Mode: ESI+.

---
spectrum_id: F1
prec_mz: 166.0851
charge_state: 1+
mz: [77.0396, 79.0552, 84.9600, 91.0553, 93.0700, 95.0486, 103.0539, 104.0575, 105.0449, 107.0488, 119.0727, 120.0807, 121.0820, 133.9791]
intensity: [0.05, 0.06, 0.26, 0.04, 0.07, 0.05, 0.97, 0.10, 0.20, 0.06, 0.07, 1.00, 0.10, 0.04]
assignment: [null, null, null, null, "C7H9+ (loss of C2H3NO2)", "C6H7O+ (loss of C3H5NO)", "C8H7+ (loss of CH5NO2)", null, null, null, null, "C8H10N+ phenylalanine immonium", null, null]
Annotation: [M+H]+ of C9H11NO2: Phenylalanine, NC(Cc1ccccc1)C(=O)O. Likely class: Carboxylic acids and derivatives. Estimated probability 0.92. RT 1.1 min.
Possible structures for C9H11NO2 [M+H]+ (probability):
  92% Phenylalanine, NC(Cc1ccccc1)C(=O)O
  8% not listed

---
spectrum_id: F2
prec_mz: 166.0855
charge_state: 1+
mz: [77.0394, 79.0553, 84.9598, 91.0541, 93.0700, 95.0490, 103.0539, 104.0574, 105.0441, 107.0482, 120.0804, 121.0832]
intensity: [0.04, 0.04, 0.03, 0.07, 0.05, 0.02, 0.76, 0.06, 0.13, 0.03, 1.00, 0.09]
assignment: [null, null, null, "C7H7+ benzyl/tropylium", "C7H9+ (loss of C2H3NO2)", "C6H7O+ (loss of C3H5NO)", "C8H7+ (loss of CH5NO2)", null, null, null, "C8H10N+ phenylalanine immonium", null]
Annotation: [M+H]+ of Phenylalanine (C9H11NO2); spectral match. NC(Cc1ccccc1)C(=O)O. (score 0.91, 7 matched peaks). RT 1.2 min.

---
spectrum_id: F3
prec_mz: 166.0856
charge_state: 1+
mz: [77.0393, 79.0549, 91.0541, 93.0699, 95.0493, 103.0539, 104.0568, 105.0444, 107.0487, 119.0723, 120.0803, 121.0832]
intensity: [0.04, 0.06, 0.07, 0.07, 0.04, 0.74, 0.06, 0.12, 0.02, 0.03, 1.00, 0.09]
assignment: [null, null, "C7H7+ benzyl/tropylium", "C7H9+ (loss of C2H3NO2)", "C6H7O+ (loss of C3H5NO)", "C8H7+ (loss of CH5NO2)", null, null, null, null, "C8H10N+ phenylalanine immonium", null]
Annotation: Putatively Phenylalanine (C9H11NO2, [M+H]+): NC(Cc1ccccc1)C(=O)O. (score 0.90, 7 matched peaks). RT 1.3 min.

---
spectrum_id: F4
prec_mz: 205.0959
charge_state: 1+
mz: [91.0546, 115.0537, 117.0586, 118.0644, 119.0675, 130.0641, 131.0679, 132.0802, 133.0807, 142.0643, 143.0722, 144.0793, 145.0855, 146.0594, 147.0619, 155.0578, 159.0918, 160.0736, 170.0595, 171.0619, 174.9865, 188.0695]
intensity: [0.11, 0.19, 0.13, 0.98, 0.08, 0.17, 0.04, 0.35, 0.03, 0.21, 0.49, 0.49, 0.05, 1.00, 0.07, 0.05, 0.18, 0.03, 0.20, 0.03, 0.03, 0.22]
assignment: ["C7H7+ (loss of C4H6N2O2)", "C9H7+ (loss of C2H6N2O2)", null, "C8H8N+ (loss of C3H5NO2)", null, "C9H8N+ indolylmethyl (quinolinium)", null, "C9H10N+ (loss of C2H3NO2)", null, "C10H8N+ (loss of CH5NO2)", "C10H9N+•", "C10H10N+ (loss of CH3NO2)", null, "C9H8NO+ (loss of C2H5NO)", null, null, "C10H11N2+ tryptophan immonium", null, "C11H8NO+ (loss of H2O + NH3)", null, null, "C11H10NO2+ (loss of NH3)"]
Annotation: Tryptophan, C11H12N2O2, [M+H]+, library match (level 2). SMILES NC(Cc1c[nH]c2ccccc12)C(=O)O. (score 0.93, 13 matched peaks). RT 3.0 min.

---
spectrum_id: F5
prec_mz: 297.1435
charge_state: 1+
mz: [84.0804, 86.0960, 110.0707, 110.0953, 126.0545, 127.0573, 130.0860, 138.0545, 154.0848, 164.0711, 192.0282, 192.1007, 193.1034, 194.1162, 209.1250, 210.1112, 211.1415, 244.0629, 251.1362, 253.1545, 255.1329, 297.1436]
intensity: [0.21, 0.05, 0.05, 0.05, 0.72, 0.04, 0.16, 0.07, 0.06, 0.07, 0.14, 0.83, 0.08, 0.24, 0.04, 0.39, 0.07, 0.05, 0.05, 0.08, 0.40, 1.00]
assignment: ["C5H10N+", "C5H12N+", null, "C7H12N+ (loss of C7H9NO5)", "C6H8NO2+ (loss of C8H13NO3)", null, "C6H12NO2+ (loss of C8H9NO3)", "C7H8NO2+ (loss of C7H13NO3)", "C8H12NO2+ (loss of C6H9NO3)", null, null, "C11H14NO2+ (loss of C3H7NO3)", null, "C11H16NO2+ (loss of C3H5NO3)", null, "C11H16NO3+ (loss of C3H5NO2)", null, null, null, "C13H21N2O3+ (loss of CO2)", "C12H19N2O4+ (loss of C2H2O)", "C14H21N2O5+ (precursor)"]
Annotation: Ion C14H21N2O5+, likely [M+H]+ of C14H20N2O5; structure open. Estimated probability 0.95. RT 3.1 min.
Possible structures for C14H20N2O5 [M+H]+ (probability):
  7% CC(=O)NC(CCCCn1cc(O)c(=O)cc1C)C(=O)O (in silico)
  5% CC(=O)NC(CCCCn1ccc(=O)c(O)c1C)C(=O)O (in silico)
  4% CC(=O)NC(CCCCNCC(=O)c1ccco1)C(=O)O (in silico)
  84% not listed

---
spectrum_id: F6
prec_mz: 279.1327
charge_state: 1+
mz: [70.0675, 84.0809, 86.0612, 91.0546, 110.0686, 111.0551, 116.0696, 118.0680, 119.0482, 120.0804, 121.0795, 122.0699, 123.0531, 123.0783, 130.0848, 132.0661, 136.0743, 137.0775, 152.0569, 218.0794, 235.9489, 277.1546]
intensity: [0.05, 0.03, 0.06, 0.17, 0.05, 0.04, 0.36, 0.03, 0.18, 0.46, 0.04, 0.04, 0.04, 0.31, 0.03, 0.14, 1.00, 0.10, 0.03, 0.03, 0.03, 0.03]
assignment: [null, "C5H10N+ (loss of C9H9NO4)", null, "C7H7+ (loss of C7H12N2O4)", null, null, "C5H10NO2+ (loss of C9H9NO2)", null, "C8H7O+ (loss of C6H12N2O3)", "C8H10N+ (loss of C6H9NO4)", null, null, null, null, null, null, "C8H10NO+ (loss of C6H9NO3)", null, null, null, null, null]
Annotation: Formula C14H18N2O4, ion [M+H]+. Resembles tyrosyl-proline (OC(=O)C1CCCN1C(=O)C(N)Cc1ccc(O)cc1) but not peak for peak; possibly an isomer. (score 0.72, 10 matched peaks). RT 3.1 min.

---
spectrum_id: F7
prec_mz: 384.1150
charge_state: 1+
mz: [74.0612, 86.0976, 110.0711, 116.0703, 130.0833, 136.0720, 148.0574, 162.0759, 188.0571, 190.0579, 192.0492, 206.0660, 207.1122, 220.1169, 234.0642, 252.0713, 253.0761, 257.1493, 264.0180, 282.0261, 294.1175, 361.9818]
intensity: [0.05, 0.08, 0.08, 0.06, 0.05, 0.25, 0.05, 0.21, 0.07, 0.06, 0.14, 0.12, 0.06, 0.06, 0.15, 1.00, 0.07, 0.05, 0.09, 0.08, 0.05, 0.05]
assignment: [null, null, null, null, null, null, null, null, null, null, "C6H10NO6+ (loss of C8H8N4O2)", null, null, null, null, "C9H10N5O4+ (loss of C5H8O4)", null, null, null, null, null, null]
Annotation: C14H17N5O8, [M+H]+: S-N6-succinyladenosine or an isomer (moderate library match). O=C(O)CC(Nc1ncnc2c1ncn2C1OC(CO)C(O)C1O)C(=O)O. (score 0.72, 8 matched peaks). RT 3.2 min.

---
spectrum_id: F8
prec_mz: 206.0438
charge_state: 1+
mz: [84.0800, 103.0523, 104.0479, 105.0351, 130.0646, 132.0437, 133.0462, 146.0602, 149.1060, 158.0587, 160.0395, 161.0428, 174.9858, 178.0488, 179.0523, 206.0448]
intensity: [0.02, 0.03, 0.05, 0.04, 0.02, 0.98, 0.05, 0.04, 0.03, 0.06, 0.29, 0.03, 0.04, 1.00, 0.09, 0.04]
assignment: [null, null, null, null, null, "C8H6NO+ (loss of C2H2O3)", null, null, null, null, "C9H6NO2+ (loss of CH2O2)", null, null, "C9H8NO3+ (loss of CO)", null, "C10H8NO4+ (precursor)"]
Annotation: [M+H]+, C10H7NO4, O=C(O)c1cc(=O)c2cccc(O)c2[nH]1, xanthurenic acid [level 2]. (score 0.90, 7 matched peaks). RT 3.3 min.

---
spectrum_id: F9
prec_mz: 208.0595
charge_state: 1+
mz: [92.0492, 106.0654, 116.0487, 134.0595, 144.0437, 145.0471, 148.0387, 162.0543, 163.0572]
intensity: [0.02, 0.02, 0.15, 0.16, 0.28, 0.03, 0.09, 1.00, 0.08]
assignment: [null, null, "C8H6N+ (loss of C2H4O4)", "C8H8NO+ (loss of C2H2O3)", "C9H6NO+ (loss of CH2O2 + H2O)", null, "C8H6NO2+ (loss of C2H4O2)", "C9H8NO2+ (loss of CH2O2)", null]
Annotation: Ion C10H10NO4+, likely [M+H]+ of C10H9NO4; structure open. Estimated probability 1.00. RT 3.4 min.
Possible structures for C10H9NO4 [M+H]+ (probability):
  14% 2-(7-hydroxy-2-oxo-1,3-dihydroindol-3-yl)acetic acid, O=C(O)CC1C(=O)Nc2c(O)cccc21
  5% 2-(6-hydroxy-2-oxo-1,3-dihydroindol-3-yl)acetic acid, O=C(O)CC1C(=O)Nc2cc(O)ccc21
  3% 2-(5-hydroxy-2-oxo-1,3-dihydroindol-3-yl)acetic acid, O=C(O)CC1C(=O)Nc2ccc(O)cc21 (in silico)
  78% not listed

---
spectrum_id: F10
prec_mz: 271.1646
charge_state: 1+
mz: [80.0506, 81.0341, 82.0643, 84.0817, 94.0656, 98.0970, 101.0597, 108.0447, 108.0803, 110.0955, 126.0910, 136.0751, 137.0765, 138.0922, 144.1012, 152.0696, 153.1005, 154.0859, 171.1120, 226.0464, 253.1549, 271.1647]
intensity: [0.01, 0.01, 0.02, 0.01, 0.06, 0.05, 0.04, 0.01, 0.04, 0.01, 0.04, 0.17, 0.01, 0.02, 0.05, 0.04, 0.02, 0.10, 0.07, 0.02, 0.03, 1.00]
assignment: [null, "C5H5O+ (loss of C8H18N2O3)", "C5H8N+ (loss of C8H15NO4)", null, "C6H8N+ (loss of C7H15NO4)", "C6H12N+ (loss of C7H11NO4)", "C5H9O2+ (loss of C8H14N2O2)", "C6H6NO+ (loss of C7H17NO3)", "C7H10N+ (loss of C6H13NO4)", "C7H12N+ (loss of C6H11NO4)", "C7H12NO+ (loss of C6H11NO3)", "C8H10NO+ (loss of C5H13NO3)", null, null, "C7H14NO2+ (loss of C6H9NO2)", "C8H10NO2+ (loss of C5H13NO2)", null, "C8H12NO2+ (loss of C5H11NO2)", "C8H15N2O2+ (loss of C5H8O2)", null, "C13H21N2O3+ (loss of H2O)", "C13H23N2O4+ (precursor)"]
Annotation: Ion C13H23N2O4+, likely [M+H]+ of C13H22N2O4; structure open. Estimated probability 0.78. RT 3.4 min.
Possible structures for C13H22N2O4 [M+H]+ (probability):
  10% O=C(O)CCCCN=CCC=NCCCCC(=O)O (in silico)
  90% not listed

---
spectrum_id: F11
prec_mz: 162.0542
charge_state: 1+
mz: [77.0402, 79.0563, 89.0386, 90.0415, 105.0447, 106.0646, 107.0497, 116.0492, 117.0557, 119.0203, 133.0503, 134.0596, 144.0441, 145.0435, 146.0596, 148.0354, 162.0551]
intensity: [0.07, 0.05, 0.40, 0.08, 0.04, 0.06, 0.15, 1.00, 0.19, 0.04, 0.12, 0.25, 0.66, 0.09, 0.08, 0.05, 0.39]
assignment: [null, null, "C7H5+ (loss of C2H3NO2)", null, null, "C7H8N+ (loss of C2O2)", "C7H7O+ (loss of C2HNO)", "C8H6N+ (loss of CH2O2)", null, null, null, "C8H8NO+ (loss of CO)", "C9H6NO+ (loss of H2O)", null, null, null, "C9H8NO2+ (precursor)"]
Annotation: Composition C9H8NO2+; not identified further. Possibly formed in the source. Estimated probability 1.00. RT 3.4 min.

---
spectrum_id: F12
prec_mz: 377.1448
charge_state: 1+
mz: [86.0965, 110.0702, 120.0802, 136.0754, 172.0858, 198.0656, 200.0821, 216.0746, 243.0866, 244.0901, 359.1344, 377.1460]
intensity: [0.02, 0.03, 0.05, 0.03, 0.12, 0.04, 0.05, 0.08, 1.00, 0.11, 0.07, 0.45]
assignment: [null, null, null, null, "C10H10N3+", "C11H8N3O+ (loss of C6H13NO5)", null, null, null, null, "C17H19N4O5+ (loss of H2O)", "C17H21N4O6+ (precursor)"]
Annotation: Formula C17H20N4O6, ion [M+H]+. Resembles Riboflavin (Cc1cc2nc3c(=O)[nH]c(=O)nc-3n(CC(O)C(O)C(O)CO)c2cc1C) but not peak for peak; possibly an isomer. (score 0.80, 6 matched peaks). RT 3.6 min.

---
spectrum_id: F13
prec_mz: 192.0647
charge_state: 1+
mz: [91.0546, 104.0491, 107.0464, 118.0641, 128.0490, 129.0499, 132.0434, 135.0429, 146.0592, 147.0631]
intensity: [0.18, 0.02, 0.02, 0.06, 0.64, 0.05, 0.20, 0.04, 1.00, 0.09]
assignment: ["C7H7+ (loss of C3H3NO3)", "C7H6N+ (loss of C3H4O3)", null, "C8H8N+ (loss of C2H2O3)", "C9H6N+ (loss of CH2O2 + H2O)", null, "C8H6NO+ (loss of C2H4O2)", null, "C9H8NO+ (loss of CH2O2)", null]
Annotation: Putatively (2-oxo-2,3-dihydro-1H-indol-3-yl)acetic acid (C10H9NO3, [M+H]+): C1(O)=Nc2ccccc2C1CC(=O)O Alternative with the same formula: 2-oxo-1,2,3,4-tetrahydroquinoline-4-carboxylic acid (O=C1CC(C(=O)O)c2ccccc2N1). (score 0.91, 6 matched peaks). RT 3.7 min.

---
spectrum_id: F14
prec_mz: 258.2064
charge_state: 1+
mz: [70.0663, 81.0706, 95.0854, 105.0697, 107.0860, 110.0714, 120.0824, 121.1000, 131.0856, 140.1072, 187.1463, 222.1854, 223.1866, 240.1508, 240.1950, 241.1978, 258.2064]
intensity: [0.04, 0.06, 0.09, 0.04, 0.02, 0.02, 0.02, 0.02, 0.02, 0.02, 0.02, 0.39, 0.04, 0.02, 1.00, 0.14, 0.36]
assignment: [null, null, "C7H11+ (loss of C7H17NO3)", null, null, null, null, null, null, null, null, "C14H24NO+ (loss of 2 H2O)", null, null, "C14H26NO2+ (loss of H2O)", null, "C14H28NO3+ (precursor)"]
Annotation: Ion C14H28NO3+, likely [M+H]+ of C14H27NO3; structure open. Estimated probability 0.93. RT 3.8 min.
Possible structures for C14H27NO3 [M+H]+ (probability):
  21% CC1NC(CCCCCCCC(=O)O)CCC1O
  79% not listed

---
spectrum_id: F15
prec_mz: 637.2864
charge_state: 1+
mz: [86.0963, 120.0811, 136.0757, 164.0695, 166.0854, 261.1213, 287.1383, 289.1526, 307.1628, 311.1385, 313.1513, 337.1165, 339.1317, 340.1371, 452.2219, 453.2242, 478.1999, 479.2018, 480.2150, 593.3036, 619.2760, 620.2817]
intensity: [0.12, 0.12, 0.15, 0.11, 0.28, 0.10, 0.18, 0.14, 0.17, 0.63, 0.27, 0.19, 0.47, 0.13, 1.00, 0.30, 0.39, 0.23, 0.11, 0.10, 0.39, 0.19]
assignment: ["C5H12N+", "C8H10N+", "C8H10NO+", "C9H10NO2+", "C9H12NO2+", "C14H17N2O3+", "C16H19N2O3+", "C16H21N2O3+", "C16H23N2O4+", "C18H19N2O3+", "C15H23NO6+•", "C19H17N2O4+", "C19H19N2O4+", null, "C30H30NO3+ (loss of C3H11N3O6)", null, "C31H28NO4+ (loss of C2H13N3O5)", null, "C31H30NO4+ (loss of C2H11N3O5)", null, "C33H39N4O8+ (loss of H2O)", null]
Annotation: Ion C33H41N4O9+, likely [M+H]+ of C33H40N4O9; structure open. Estimated probability 0.92. RT 4.2 min.
Possible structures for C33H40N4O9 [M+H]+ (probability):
  6% CC1=C(CCC(=O)O)C(=Cc2[nH]c(CC3NC(=O)C(C(O)CO)=C3C)c(C)c2CCC(=O)O)N=C1C=C1NC(=O)C(C)=C1CCO (in silico)
  4% Cc1c(C=O)[nH]c(Cc2[nH]c3c(c2C)C(=O)C(C(=O)O)C3c2[nH]c(CC3NC(=O)C(CO)C3C)c(C)c2CCC(=O)O)c1CCO (in silico)
  90% not listed

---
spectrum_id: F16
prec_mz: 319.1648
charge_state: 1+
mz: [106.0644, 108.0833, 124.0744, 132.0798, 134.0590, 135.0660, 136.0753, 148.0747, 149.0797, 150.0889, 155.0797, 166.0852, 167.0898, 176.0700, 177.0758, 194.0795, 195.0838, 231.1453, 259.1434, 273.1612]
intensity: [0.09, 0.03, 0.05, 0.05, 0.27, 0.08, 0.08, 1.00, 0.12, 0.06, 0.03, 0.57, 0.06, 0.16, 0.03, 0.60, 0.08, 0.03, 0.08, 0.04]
assignment: ["C7H8N+", null, "C7H10NO+ (loss of C10H13NO3)", "C9H10N+ (loss of C8H13NO4)", "C8H8NO+ (loss of C9H15NO3)", null, "C8H10NO+ (loss of C9H13NO3)", "C9H10NO+ (loss of C8H13NO3)", null, null, null, "C9H12NO2+ (loss of C8H11NO2)", null, "C10H10NO2+ (loss of C7H13NO2)", null, "C10H12NO3+ (loss of C7H11NO)", null, null, "C15H19N2O2+ (loss of C2H4O2)", null]
Annotation: Ion C17H23N2O4+, likely [M+H]+ of C17H22N2O4; structure open. Estimated probability 0.88. RT 4.5 min.

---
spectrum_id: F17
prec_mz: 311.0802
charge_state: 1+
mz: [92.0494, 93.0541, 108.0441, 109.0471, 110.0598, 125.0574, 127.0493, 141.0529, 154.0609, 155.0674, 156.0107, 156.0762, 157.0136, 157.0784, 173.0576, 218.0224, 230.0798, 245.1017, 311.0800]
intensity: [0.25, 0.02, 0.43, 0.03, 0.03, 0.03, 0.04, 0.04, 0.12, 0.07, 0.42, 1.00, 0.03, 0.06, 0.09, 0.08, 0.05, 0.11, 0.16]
assignment: ["C6H6N+", null, "C6H6NO+", null, "C6H8NO+", null, "C5H7N2O2+ (loss of C7H8N2O2S)", null, "C6H8N3O2+ (loss of C6H7NO2S)", null, "C6H6NO2S+ (loss of C6H9N3O2)", "C6H10N3O2+ (loss of C6H5NO2S)", null, null, null, "C6H8N3O4S+ (loss of C6H7N)", null, "C12H13N4O2+ (loss of H2O2S)", "C12H15N4O4S+ (precursor)"]
Annotation: [M+H]+, C12H14N4O4S, n1c(NS(=O)(=O)c2ccc(N)cc2)cc(OC)nc1OC, Sulfadimethoxine [level 2] Ambiguous: Sulfadoxine (COc1ncnc(NS(=O)(=O)c2ccc(N)cc2)c1OC) fits too. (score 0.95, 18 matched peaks). RT 4.6 min.

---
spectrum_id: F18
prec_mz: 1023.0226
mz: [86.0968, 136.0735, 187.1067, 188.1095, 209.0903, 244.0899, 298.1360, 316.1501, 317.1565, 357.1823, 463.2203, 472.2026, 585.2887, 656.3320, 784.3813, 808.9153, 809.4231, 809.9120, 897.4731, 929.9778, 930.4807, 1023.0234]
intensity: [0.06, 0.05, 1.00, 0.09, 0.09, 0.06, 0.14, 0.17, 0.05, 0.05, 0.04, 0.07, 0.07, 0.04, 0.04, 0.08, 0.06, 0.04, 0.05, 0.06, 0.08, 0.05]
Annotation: Not annotated. RT 4.7 min.

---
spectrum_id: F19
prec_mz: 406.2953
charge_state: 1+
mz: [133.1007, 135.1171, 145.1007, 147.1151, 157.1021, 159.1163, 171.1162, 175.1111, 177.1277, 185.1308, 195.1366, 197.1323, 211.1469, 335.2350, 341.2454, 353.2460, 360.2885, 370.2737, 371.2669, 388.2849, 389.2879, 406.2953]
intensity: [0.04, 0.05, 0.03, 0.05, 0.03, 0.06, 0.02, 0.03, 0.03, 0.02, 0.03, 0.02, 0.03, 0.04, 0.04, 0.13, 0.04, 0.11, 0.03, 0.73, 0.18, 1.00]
assignment: ["C10H13+", "C10H15+", null, null, null, "C12H15+", null, null, null, null, "C12H19O2+", null, null, "C24H31O+ (loss of H9NO3)", "C23H33O2+ (loss of CH7NO2)", "C24H33O2+ (loss of 2 H2O + NH3)", "C23H38NO2+ (loss of CH2O2)", "C24H36NO2+ (loss of 2 H2O)", null, "C24H38NO3+ (loss of H2O)", null, "C24H40NO4+ (precursor)"]
Annotation: Ion C24H40NO4+, likely [M+H]+ of C24H39NO4; structure open. Estimated probability 0.78. RT 4.7 min.
Possible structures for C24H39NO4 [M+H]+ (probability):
  13% CC(CCC(=O)O)C1CCC2C3C(=NO)CC4CC(O)CCC4(C)C3CCC12C
  10% CC(CCC(=O)O)C1CCC2C3NC(=O)CC4CC(O)CCC4(C)C3CCC12C
  6% CC(CCC(=O)O)C1CCC2C3CCC4CC(O)CCC4(C)C3CC(=O)NC12C
  6% CC(CCC(=O)O)C1CCC2C3C(N)C(=O)C4CC(O)CCC4(C)C3CCC12C (in silico)
  4% CC(CCC(=O)O)C1CCC2C1(C)CCC1C3(C)CCC(O)CC3CC(=O)C12N
  61% not listed

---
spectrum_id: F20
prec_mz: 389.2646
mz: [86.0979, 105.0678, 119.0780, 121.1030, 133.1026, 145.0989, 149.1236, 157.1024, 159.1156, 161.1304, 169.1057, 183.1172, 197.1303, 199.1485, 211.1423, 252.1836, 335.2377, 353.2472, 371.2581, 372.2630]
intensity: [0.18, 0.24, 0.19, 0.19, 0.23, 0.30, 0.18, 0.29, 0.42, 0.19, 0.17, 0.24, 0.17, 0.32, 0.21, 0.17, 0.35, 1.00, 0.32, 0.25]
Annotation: No confident match or formula. RT 4.9 min.

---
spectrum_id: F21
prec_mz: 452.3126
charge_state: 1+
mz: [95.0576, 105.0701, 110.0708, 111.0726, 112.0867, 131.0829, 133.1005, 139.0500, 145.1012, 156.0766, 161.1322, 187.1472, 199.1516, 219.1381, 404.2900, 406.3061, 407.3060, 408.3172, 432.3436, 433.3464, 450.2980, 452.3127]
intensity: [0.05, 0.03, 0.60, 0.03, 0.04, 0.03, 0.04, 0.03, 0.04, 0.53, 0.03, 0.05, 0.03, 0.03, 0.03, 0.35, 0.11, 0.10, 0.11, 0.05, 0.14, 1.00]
assignment: [null, "C8H9+", "C5H8N3+", null, "C5H10N3+", null, "C10H13+", "C6H7N2O2+", "C11H13+", "C6H10N3O2+", "C12H17+", "C14H19+", null, "C14H19O2+", "C23H38N3O3+ (loss of CH4O2)", "C23H40N3O3+ (loss of CH2O2)", null, null, null, null, null, "C24H42N3O5+ (precursor)"]
Annotation: Ion C24H42N3O5+, likely [M+H]+ of C24H41N3O5; structure open. Estimated probability 0.91. RT 4.9 min.
Possible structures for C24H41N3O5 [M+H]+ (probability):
  12% O=C(O)CCCCCCCCCCCCCCCCC(=O)NC(Cc1cnc[nH]1)C(=O)O (in silico)
  4% O=C(CCCCCCCC1OC1CCCCCCCCO)NC(Cc1cnc[nH]1)C(=O)O (in silico)
  84% not listed

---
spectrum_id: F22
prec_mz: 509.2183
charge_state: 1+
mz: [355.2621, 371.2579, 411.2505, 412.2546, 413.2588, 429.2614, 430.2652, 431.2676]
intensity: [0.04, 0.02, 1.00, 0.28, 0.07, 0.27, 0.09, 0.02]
assignment: [null, null, "C24H36NaO4+ (loss of H2O4S)", null, null, "C24H38NaO5+ (loss of SO3)", null, null]
Annotation: Ion C24H38NaO8S+, likely [M+Na]+ of C24H38O8S; structure open. Estimated probability 0.98. RT 5.1 min.
Possible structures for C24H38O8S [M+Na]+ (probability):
  13% CC(CCC(=O)O)C1CCC2C3C(O)CC4CC(OS(=O)(=O)O)CCC4(C)C3CC(=O)C12C (in silico)
  13% CC(CCC(=O)O)C1CCC2C3C(OS(=O)(=O)O)CC4CC(=O)CCC4(C)C3CC(O)C12C
  3% CC(CCC(=O)O)C1CCC2C3C(=O)CC4CC(O)CCC4(C)C3CC(OS(=O)(=O)O)C12C (in silico)
  71% not listed

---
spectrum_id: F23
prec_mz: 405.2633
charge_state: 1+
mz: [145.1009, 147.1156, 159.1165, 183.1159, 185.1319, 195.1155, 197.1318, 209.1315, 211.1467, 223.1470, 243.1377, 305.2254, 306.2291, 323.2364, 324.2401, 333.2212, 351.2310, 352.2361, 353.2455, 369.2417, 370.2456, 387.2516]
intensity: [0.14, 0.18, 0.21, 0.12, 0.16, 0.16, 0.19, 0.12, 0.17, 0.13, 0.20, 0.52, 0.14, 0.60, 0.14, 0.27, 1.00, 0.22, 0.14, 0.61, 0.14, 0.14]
assignment: ["C11H13+", "C11H15+", "C12H15+", "C14H15+", "C14H17+", "C15H15+", "C15H17+", "C16H17+ (loss of C8H20O5)", "C16H19+ (loss of C8H18O5)", null, "C16H19O2+ (loss of C8H18O3)", "C23H29+ (loss of CH8O5)", null, "C23H31O+ (loss of CH6O4)", null, "C24H29O+ (loss of H8O4)", "C24H31O2+ (loss of 3 H2O)", null, null, "C24H33O3+ (loss of 2 H2O)", null, "C24H35O4+ (loss of H2O)"]
Annotation: C24H36O5, seen as [M+H]+. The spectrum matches 3a-7,12-diketo-cholanic-acid, CC(CCC(=O)O)C1CCC2C3C(=O)CC4CC(O)CCC4(C)C3CC(=O)C12C (MSI level 2). RT 5.3 min.

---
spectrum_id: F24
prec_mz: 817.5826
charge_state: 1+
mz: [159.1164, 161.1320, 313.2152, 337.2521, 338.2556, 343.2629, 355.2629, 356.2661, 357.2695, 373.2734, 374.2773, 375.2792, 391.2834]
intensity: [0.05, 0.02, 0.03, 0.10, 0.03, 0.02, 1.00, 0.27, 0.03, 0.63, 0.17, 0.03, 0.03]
assignment: ["C12H15+", null, null, "C24H33O+", null, null, "C24H35O2+", null, null, "C24H37O3+", null, null, null]
Annotation: Composition C48H81O10+; not identified further. Estimated probability 1.00. RT 5.4 min.
Possible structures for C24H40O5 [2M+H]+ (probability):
  30% cholic acid, CC(CCC(=O)O)C1CCC2C3C(O)CC4CC(O)CCC4(C)C3CC(O)C12C
  70% not listed

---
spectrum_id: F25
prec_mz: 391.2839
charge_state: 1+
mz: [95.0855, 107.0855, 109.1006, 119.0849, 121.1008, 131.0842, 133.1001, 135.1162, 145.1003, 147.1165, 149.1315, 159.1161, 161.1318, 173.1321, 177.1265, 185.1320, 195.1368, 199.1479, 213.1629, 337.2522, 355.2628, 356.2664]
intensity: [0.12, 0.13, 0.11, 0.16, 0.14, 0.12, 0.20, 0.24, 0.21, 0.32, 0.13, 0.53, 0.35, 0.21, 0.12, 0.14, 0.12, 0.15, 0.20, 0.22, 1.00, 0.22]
assignment: ["C7H11+", "C8H11+", "C8H13+", "C9H11+", "C9H13+", "C10H11+", "C10H13+", "C10H15+", "C11H13+", "C11H15+", "C11H17+", "C12H15+", "C12H17+", "C13H17+", "C12H17O+", "C14H17+", "C12H19O2+ (loss of C12H20O2)", "C15H19+ (loss of C9H20O4)", "C16H21+ (loss of C8H18O4)", "C24H33O+ (loss of 3 H2O)", "C24H35O2+ (loss of 2 H2O)", null]
Annotation: Ion C24H39O4+, likely [M+H]+ of C24H38O4; structure open. Likely class: Steroids and steroid derivatives. Estimated probability 0.81. RT 5.4 min.
Possible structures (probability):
  16% CC(CCC(=O)O)C1CCC2C3CC(=O)C4CC(O)CCC4(C)C3CCC12C as [M+H]+
  6% 3beta,7beta-Dihydroxychol-5-en-24-oic Acid, CC(CCC(=O)O)C1CCC2C3C(O)C=C4CC(O)CCC4(C)C3CCC12C as [M+H]+
  4% Muricholic acid, CC(CCC(=O)O)C1CCC2C3C(O)C(O)C4CC(O)CCC4(C)C3CCC12C as [M+H-H2O]+
  4% 12alpha-hydroxy-3-oxo-5beta-cholan-24-oate, CC(CCC(=O)O)C1CCC2C3CCC4CC(=O)CCC4(C)C3CC(O)C12C as [M+H]+
  70% not listed

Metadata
Species: Mus musculus
Instrument: maXis
Preparation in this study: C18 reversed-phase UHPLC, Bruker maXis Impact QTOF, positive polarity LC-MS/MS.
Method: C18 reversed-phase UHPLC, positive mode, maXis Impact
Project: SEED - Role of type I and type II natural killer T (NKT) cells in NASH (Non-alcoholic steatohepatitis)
Keywords: metabolomics, Non-alcoholic steatohepatitis
Accession: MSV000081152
